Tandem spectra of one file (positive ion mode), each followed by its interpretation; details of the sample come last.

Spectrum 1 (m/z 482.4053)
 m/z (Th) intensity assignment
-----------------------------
   83.086       343
   85.101      6040  C6H13+
   87.044       406 C4H7O2+
   89.060     10000
   97.101       253
   99.117       656  C7H15+
  101.096       461 C6H13O+
  103.075       511 C5H11O2+
  111.117       219
  113.132       282
  117.091       970 C6H13O2+
  133.086      7236
  141.164       330
  151.097       415 C6H15O4+
  177.112      1963
  183.211       266
  191.128       431 C9H19O4+
  195.123       322
  199.206       786 C13H27O+
  209.138       304
  239.150       347
  257.247      1165 C16H33O2+
  271.263       348
  283.175      3699 C12H27O7+
  315.290       311
  447.348       291
  465.379      2499 C25H53O7+ (NH3 lost)
Call: C25H56NO7+; most likely C25H52O7 as [M+NH4]+. No structure assigned. Confidence 0.98. Elutes at 333 s.
Structure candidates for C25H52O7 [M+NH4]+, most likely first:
  CCCCCCCCCCCCCOCCOCCOCCOCCOCCOCCO, p=30%
  CC(C)CCCCCCCCCCOCCOCCOCCOCCOCCOCCO, p=9%
  not listed, p=61%

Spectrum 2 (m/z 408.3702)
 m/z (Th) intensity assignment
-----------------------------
   83.086       393
   85.065      4250  C5H9O+
   85.101      5796  C6H13+
   87.044      1041 C4H7O2+
   89.060      9678
   99.117       450  C7H15+
  103.039      1022 C4H7O3+
  103.075       270
  107.070       723 C4H11O3+
  113.133       286
  127.148       201
  133.086      5459
  149.024       684
  150.027       230
  151.097       831 C6H15O4+
  163.097      1317 C7H15O4+
  177.112      1429
  191.091       432
  195.123     10000 C8H19O5+
  209.102       739
  251.047       209
  391.342      7812 C22H47O5+ (NH3 lost)
Call: C22H50NO5+; most likely C22H46O5 as [M+NH4]+. No structure assigned. Confidence 0.98. Elutes at 334 s.
Structure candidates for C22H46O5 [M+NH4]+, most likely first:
  2-[2-[2-(2-tetradecoxyethoxy)ethoxy]ethoxy]ethanol, CCCCCCCCCCCCCCOCCOCCOCCOCCO, p=41%
  not listed, p=59%

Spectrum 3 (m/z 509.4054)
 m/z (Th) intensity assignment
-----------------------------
   83.086       477  C6H11+
   85.101     10000  C6H13+
   87.044       380
   89.060      6904
   97.101       243
   99.117       795  C7H15+
  101.096       202
  117.091      1707 C6H13O2+
  133.086      3240
  141.164       388
  147.102       215
  175.097       212
  177.112      1252
  195.123      1111 C8H19O5+
  199.206       734 C13H27O+
  253.164       357
  257.247      1143 C16H33O2+
  327.202       202
  447.347       613
Call: C27H57O8+; most likely C27H56O8 as [M+H]+. No structure assigned. Confidence 0.94. Elutes at 334 s.
Structure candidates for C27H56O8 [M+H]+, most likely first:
  CCCCCCCCCCCCCOCCOCCOCCOCCOCCOCCOCCO, p=13%
  CC(C)CCCCCCCCCCOCCOCCOCCOCCOCCOCCOCCO, p=9%
  not listed, p=78%

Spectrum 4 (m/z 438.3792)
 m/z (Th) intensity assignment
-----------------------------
   83.086       346
   85.101     10000  C6H13+
   89.060      4805
   97.101       207
   99.117       897  C7H15+
  101.096       384
  107.070       393
  117.091      1866 C6H13O2+
  133.086      1958
  141.164       633 C10H21+
  147.102       749 C7H15O3+
  165.112       321
  177.112       381
  199.206      1663 C13H27O+
  205.144       437 C10H21O4+
  223.154       287
  239.149      1526 C10H23O6+
  257.247      2316
  421.353      1492 C23H49O6+ (NH3 lost)
Call: C23H52NO6+; most likely C23H48O6 as [M+NH4]+. No structure assigned. Confidence 0.99. Elutes at 335 s.
Structure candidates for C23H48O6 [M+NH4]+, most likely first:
  CCCCCCCCCCOCC(C)OCC(C)OCC(C)OCCOCCO (in silico), p=17%
  not listed, p=83%

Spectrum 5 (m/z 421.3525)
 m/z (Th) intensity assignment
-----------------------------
   83.086       363  C6H11+
   85.101      7217  C6H13+
   89.060     10000
   97.101       362  C7H13+
   99.117       552  C7H15+
  107.070       373
  117.091       981 C6H13O2+
  133.086      4189
  141.164       273 C10H21+
  147.102       261 C7H15O3+
  151.097       339 C6H15O4+
  177.112       679
  195.123       296 C8H19O5+
  199.206       355
  239.149      1287 C10H23O6+
  257.247       420
Call: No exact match. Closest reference: Laureth-5, CCCCCCCCCCCCOCCOCCOCCOCCOCCO ([M+H]+ 407.3367), shifted by +14.0157 (+CH2). Likely C23H48O6, observed as [M+H]+. Likely change: one more CH2 (methylated form or homolog). The formula is firmer than the structure. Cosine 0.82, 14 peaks. Elutes at 336 s.

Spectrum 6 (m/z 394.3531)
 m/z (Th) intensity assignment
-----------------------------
   83.086       206
   85.101      1787  C6H13+
   89.060     10000
   97.101       253
  107.070       605 C4H11O3+
  133.086      4583
  151.097       636 C6H15O4+
  177.112      1094
  195.123      4946 C8H19O5+
  271.263       360
  377.327      4358 C21H45O5+ (NH3 lost)
Call: C21H48NO5+; most likely C21H44O5 as [M+NH4]+. No structure assigned. Likely class: Organooxygen compounds. Confidence 0.99. Elutes at 338 s.
Structure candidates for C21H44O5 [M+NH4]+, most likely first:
  2-[2-[2-(2-tridecoxyethoxy)ethoxy]ethoxy]ethanol, CCCCCCCCCCCCCOCCOCCOCCOCCO, p=39%
  2-[2-[2-[2-(11-methyldodecoxy)ethoxy]ethoxy]ethoxy]ethanol, CC(C)CCCCCCCCCCOCCOCCOCCOCCO, p=11%
  CCCCCCCCCC(C)CCOCCOCCOCCOCCO (in silico), p=3%
  not listed, p=47%

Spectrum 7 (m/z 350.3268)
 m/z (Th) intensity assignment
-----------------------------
   83.086       306
   85.101      6860  C6H13+
   89.060     10000
   97.101       284
   99.117       525  C7H15+
  107.070       520 C4H11O3+
  117.091       835 C6H13O2+
  133.086      2937
  141.164       330
  151.097      7764 C6H15O4+
  199.206       600
  257.248       643 C16H33O2+ (C3H11NO2 lost)
  333.300      2450 C19H41O4+ (NH3 lost)
Call: C19H44NO4+; most likely C19H40O4 as [M+NH4]+. No structure assigned. Confidence 0.94. Elutes at 338 s.
Structure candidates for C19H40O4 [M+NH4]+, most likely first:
  2-[2-(2-tridecoxyethoxy)ethoxy]ethanol, CCCCCCCCCCCCCOCCOCCOCCO, p=46%
  2-[2-[2-(11-methyldodecoxy)ethoxy]ethoxy]ethanol, CC(C)CCCCCCCCCCOCCOCCOCCO, p=5%
  CCCCCCCCCCCCOCCCOCCOCCO (in silico), p=3%
  not listed, p=46%

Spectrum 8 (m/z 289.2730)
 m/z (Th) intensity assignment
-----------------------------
   85.101      3118  C6H13+
   89.060     10000
  107.070      8252 C4H11O3+
Call: C17H37O3+; most likely C17H36O3 as [M+H]+. No structure assigned. Confidence 0.98. Elutes at 339 s.

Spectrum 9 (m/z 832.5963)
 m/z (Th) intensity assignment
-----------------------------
   83.086       384
   85.101      7427  C6H13+
   87.044      2321 C4H7O2+
   89.060      4583 C4H9O2+
   97.101       488  C7H13+
   99.117      1060  C7H15+
  101.096       214
  103.039     10000 C4H7O3+
  103.075       390
  111.117       535  C8H15+
  113.133       933  C8H17+
  117.091       845 C6H13O2+
  121.086       255
  125.132       303
  127.148       613  C9H19+
  131.070       806 C6H11O3+
  133.086      4006 C6H13O3+
  141.164       228
  147.065      1342 C6H11O4+
  163.097       373
  175.097       528 C8H15O4+
  177.112      1288 C8H17O4+
  183.211      1034 C13H27+
  191.091       724 C8H15O5+
  207.123       439 C9H19O5+
  221.139       263
  235.118       765 C10H19O6+
  241.253       467 C16H33O+
  279.143       207
  299.294       213
  447.347       689 C28H47O4+
  448.351       255
  517.286       984 C22H45O13+
  832.601      1570 precursor
Call: C41H86NO15+; most likely C41H82O15 as [M+NH4]+. No structure assigned. Confidence 0.99. Elutes at 341 s.

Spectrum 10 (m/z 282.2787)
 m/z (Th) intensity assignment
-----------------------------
   79.054       357
   81.070      2354   C6H9+
   83.086      3911  C6H11+
   85.101       834  C6H13+
   86.060       676 C4H8NO+
   93.070       944   C7H9+
   95.086      2717  C7H11+
   97.065      1083  C6H9O+
   97.101      4189  C7H13+
  100.076      1359 C5H10NO+
  107.086      1230  C8H11+
  109.101      1782  C8H13+
  111.081      1351 C7H11O+
  111.117      2056  C8H15+
  114.091      1791 C6H12NO+
  121.101      1826  C9H13+
  123.117       927  C9H15+
  125.096       918 C8H13O+
  125.132       501  C9H17+
  128.107      1047 C7H14NO+
  135.117      2393 C10H15+
  137.132       518 C10H17+
  139.112       705 C9H15O+
  142.123       686 C8H16NO+
  149.133      1597 C11H17+
  151.148       412 C11H19+
  153.128       351 C10H17O+
  156.139       421 C9H18NO+
  163.148      1009
  165.164       323 C12H21+
  177.164       558
  184.170       334 C11H22NO+ (C7H14 lost)
  191.180       493
  247.242      3525 C18H31+ (H2O + NH3 lost)
  265.252      3342 C18H33O+ (NH3 lost)
  282.279     10000 precursor
Call: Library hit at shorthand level: FA 18:1 amide | C18H35NO | [M+H]+. Double-bond position and branching are not determined. Elutes at 342 s.

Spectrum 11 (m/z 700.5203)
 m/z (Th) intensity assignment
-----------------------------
   83.086       368
   85.101      9307  C6H13+
   87.044      2544 C4H7O2+
   89.060      3811 C4H9O2+
   97.101       658  C7H13+
   99.117      1569  C7H15+
  101.096       327
  103.039     10000 C4H7O3+
  103.076       456 C5H11O2+
  111.117       789  C8H15+
  113.133      1327  C8H17+
  117.091       945 C6H13O2+
  125.133       365
  127.148      1053  C9H19+
  131.070       820 C6H11O3+
  133.086      3401 C6H13O3+
  141.164       333
  147.065      1335 C6H11O4+
  163.097       500 C7H15O4+
  175.097       575 C8H15O4+
  177.112      1168 C8H17O4+
  183.211      1754 C13H27+
  191.091       887 C8H15O5+
  207.123       537 C9H19O5+
  235.118       954 C10H19O6+
  241.253       714 C16H33O+
  279.144       403 C12H23O7+
  299.295       400
  323.170       209
  339.202       364
  367.197       430 C16H31O9+
  385.207      1802 C16H33O10+
  425.237       208
  443.249       478 C19H39O11+
  447.347       597
  700.522      1648 precursor
Call: C35H74NO12+; most likely C35H70O12 as [M+NH4]+. No structure assigned. Confidence 0.98. Elutes at 342 s.
Structure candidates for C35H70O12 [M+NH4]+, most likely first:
  CCCCCCCCCCCCCOCC(C)OCC(C)OCCOCCOCCOCCOCCOCCOCCOCC(=O)O (in silico), p=12%
  not listed, p=88%

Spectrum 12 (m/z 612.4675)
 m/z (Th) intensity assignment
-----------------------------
   83.086       593  C6H11+
   85.101     10000  C6H13+
   87.044      1543 C4H7O2+
   89.060      3076 C4H9O2+
   97.101       828  C7H13+
   99.117      1697  C7H15+
  101.096       341
  103.039      9463 C4H7O3+
  103.075       463 C5H11O2+
  111.117      1009  C8H15+
  113.133      1608  C8H17+
  117.091       984 C6H13O2+
  121.086       263
  125.133       512  C9H17+
  127.148       952  C9H19+
  131.070      1022 C6H11O3+
  133.086      2072 C6H13O3+
  141.164       393
  147.065      1121 C6H11O4+
  163.097       562 C7H15O4+
  175.097       504 C8H15O4+
  177.112      1110 C8H17O4+
  183.211      1498 C13H27+
  191.092       851 C8H15O5+
  207.123       347
  235.118       566 C10H19O6+
  241.253       924 C16H33O+
  251.149       767 C11H23O6+
  269.160       308
  279.144      1019 C12H23O7+
  297.154      2303 C12H25O8+
  299.294       687 C19H39O2+
  337.185       346
  355.197       955 C15H31O9+
  447.347       547
  612.471       900 precursor
Call: C31H66NO10+; most likely C31H62O10 as [M+NH4]+. No structure assigned. Likely class: Carboxylic acids and derivatives. Confidence 0.96. Elutes at 342 s.

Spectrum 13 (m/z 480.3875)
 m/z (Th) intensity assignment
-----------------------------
   83.086       477  C6H11+
   85.101     10000  C6H13+
   87.044      1615 C4H7O2+
   89.060      1377
   97.101       571  C7H13+
   99.117      1591  C7H15+
  101.096       366
  103.039      4580 C4H7O3+
  103.076       396
  107.070       542 C4H11O3+
  111.117       685  C8H15+
  113.133      1255  C8H17+
  117.091      1804 C6H13O2+
  119.070      1256 C5H11O3+
  125.133       386
  127.148       936  C9H19+
  133.086       662
  141.164       563 C10H21+
  147.065      1627 C6H11O4+
  165.076       965 C6H13O5+
  177.112       249
  183.211      1759 C13H27+
  199.206       513 C13H27O+
  205.107      1183 C9H17O5+
  223.118      1292 C9H19O6+
  239.149       376
  241.253       532 C16H33O+
  257.248       809 C16H33O2+
  263.148       286
  281.159       657 C12H25O7+
  299.294       425 C19H39O2+
  435.368      1115 C24H51O6+ (CH3NO lost)
  444.353       232
  447.347       727
  463.361       249
Call: C25H54NO7+; most likely C25H50O7 as [M+NH4]+. No structure assigned. Confidence 0.99. Elutes at 343 s.

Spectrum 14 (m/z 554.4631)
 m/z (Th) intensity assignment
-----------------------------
   83.086       390
   85.101     10000  C6H13+
   89.060      1964
   99.117      1100  C7H15+
  101.096       611 C6H13O+
  115.076       212
  117.091      2590 C6H13O2+
  133.086       282
  141.164       789 C10H21+
  147.102       591 C7H15O3+
  175.133       208
  199.206      1985 C13H27O+
  205.144       374
  223.155       253
  257.248      3726 C16H33O2+
  315.290       335
  447.347       305
  537.438       286
Call: C29H64NO8+; most likely C29H60O8 as [M+NH4]+. No structure assigned. Confidence 0.93. Elutes at 346 s.
Structure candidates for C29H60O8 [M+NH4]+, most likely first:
  CCCCCCCCCCOCC(C)OCC(C)OCC(C)OCC(C)OCC(C)OCCOCCO (in silico), p=22%
  not listed, p=78%

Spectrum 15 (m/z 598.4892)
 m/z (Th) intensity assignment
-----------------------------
   83.086       328
   85.101     10000  C6H13+
   87.044       294
   89.060      2590
   97.101       215
   99.117      1156  C7H15+
  101.096       625 C6H13O+
  103.076       556 C5H11O2+
  115.076       261
  117.091      2603 C6H13O2+
  133.086      2438
  141.164       741 C10H21+
  151.097       356
  177.112       234
  191.128       652 C9H19O4+
  199.206      2091 C13H27O+
  209.139       329
  249.169       247
  257.248      3682 C16H33O2+
  267.181       231
  315.289       349
  447.346       255
  598.488       332 precursor
Call: C31H68NO9+; most likely C31H64O9 as [M+NH4]+. No structure assigned. Likely class: Organooxygen compounds. Confidence 0.90. Elutes at 346 s.
Structure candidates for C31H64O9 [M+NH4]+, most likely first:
  CCCCCCCCCCOCC(C)OCC(C)OCC(C)OCC(C)OCC(C)OCCOCCOCCO (in silico), p=22%
  not listed, p=78%

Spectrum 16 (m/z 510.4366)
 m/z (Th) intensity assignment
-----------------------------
   83.086       387
   85.101     10000  C6H13+
   89.060       293
   99.117      1074  C7H15+
  101.096       470 C6H13O+
  103.076       804 C5H11O2+
  115.076       332
  117.091      3069 C6H13O2+
  141.164       779 C10H21+
  161.117       351
  175.133       220
  199.206      1758 C13H27O+
  219.159       254
  237.170       231
  257.248      3496 C16H33O2+
  315.289       299
  447.348       257
  493.411       815 C27H57O7+ (NH3 lost)
Call: C27H60NO7+; most likely C27H56O7 as [M+NH4]+. No structure assigned. Confidence 0.98. Elutes at 347 s.
Structure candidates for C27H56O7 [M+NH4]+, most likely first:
  CCCCCCCCCCOCC(C)OCC(C)OCC(C)OCC(C)OCC(C)OCCO (in silico), p=16%
  CCCCCCCCCCOCC(C)OCC(C)OCC(C)OCC(C)OCCOCCOC (in silico), p=3%
  not listed, p=81%

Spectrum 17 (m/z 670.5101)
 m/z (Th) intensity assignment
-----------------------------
   83.086       458  C6H11+
   85.101     10000  C6H13+
   87.044      1716 C4H7O2+
   89.060      2117 C4H9O2+
   97.101       558  C7H13+
   99.117      1798  C7H15+
  101.096       601 C6H13O+
  103.039      6943 C4H7O3+
  103.075       328
  111.117       656  C8H15+
  113.133      1714  C8H17+
  117.091      2217 C6H13O2+
  125.132       391
  127.148       989  C9H19+
  131.070       672 C6H11O3+
  133.086      1614 C6H13O3+
  141.164       499 C10H21+
  147.065       964 C6H11O4+
  163.097       374
  175.097       439 C8H15O4+
  177.112       682 C8H17O4+
  183.211      2571 C13H27+
  191.092       731 C8H15O5+
  235.118       411 C10H19O6+
  241.253       835 C16H33O+
  251.149       317
  269.159       254
  279.144       596 C12H23O7+
  283.262       321
  297.154      1362 C12H25O8+
  299.294       978 C19H39O2+
  355.197       635 C15H31O9+
  413.239       265
  447.347       623
  448.352       291
  670.514      1083 precursor
Call: C34H72NO11+; most likely C34H68O11 as [M+NH4]+. No structure assigned. Confidence 0.98. Elutes at 348 s.
Structure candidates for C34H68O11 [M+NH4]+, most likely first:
  CCCCCCCCCCCCCOCC(C)OCC(C)OCC(C)OCCOCCOCCOCCOCCOCC(=O)O (in silico), p=15%
  not listed, p=85%

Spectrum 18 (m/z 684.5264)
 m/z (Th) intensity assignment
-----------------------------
   83.086       471  C6H11+
   85.101     10000  C6H13+
   87.044      1277 C4H7O2+
   89.060      1198 C4H9O2+
   97.101       678  C7H13+
   99.117      1886  C7H15+
  101.096       795 C6H13O+
  103.039      4370 C4H7O3+
  111.117       843  C8H15+
  113.133      1395  C8H17+
  117.091      2729 C6H13O2+
  121.086       370
  125.133       452  C9H17+
  127.148       977  C9H19+
  131.070       481 C6H11O3+
  133.086      1309 C6H13O3+
  141.164       420 C10H21+
  147.065       755 C6H11O4+
  175.133       287
  183.211      2161 C13H27+
  191.091       234
  199.206       258
  207.123       698 C9H19O5+
  227.238       332
  235.118       867 C10H19O6+
  241.253       881 C16H33O+
  253.128       889 C10H21O7+
  257.248       329
  285.278       387
  293.159       319
  297.279       351
  299.294      1158 C19H39O2+
  311.169       570 C13H27O8+
  369.211       306
  447.347      1135
  448.351       328
Call: C35H74NO11+; most likely C35H70O11 as [M+NH4]+. No structure assigned. Confidence 0.98. Elutes at 352 s.
Structure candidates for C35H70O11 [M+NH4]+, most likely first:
  CCCCCCCCCCCCCOCC(C)OCC(C)OCC(C)OCC(C)OCCOCCOCCOCCOCC(=O)O (in silico), p=16%
  not listed, p=84%

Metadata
Organism or sample type: Amycolatopsis
Instrument: Q-Exactive
Study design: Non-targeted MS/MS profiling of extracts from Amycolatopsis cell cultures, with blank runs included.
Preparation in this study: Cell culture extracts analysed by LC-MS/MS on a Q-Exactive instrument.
Material: cell culture extract
Method: Q-Exactive LC-MS/MS
Project: Amycolatopsis Extracts
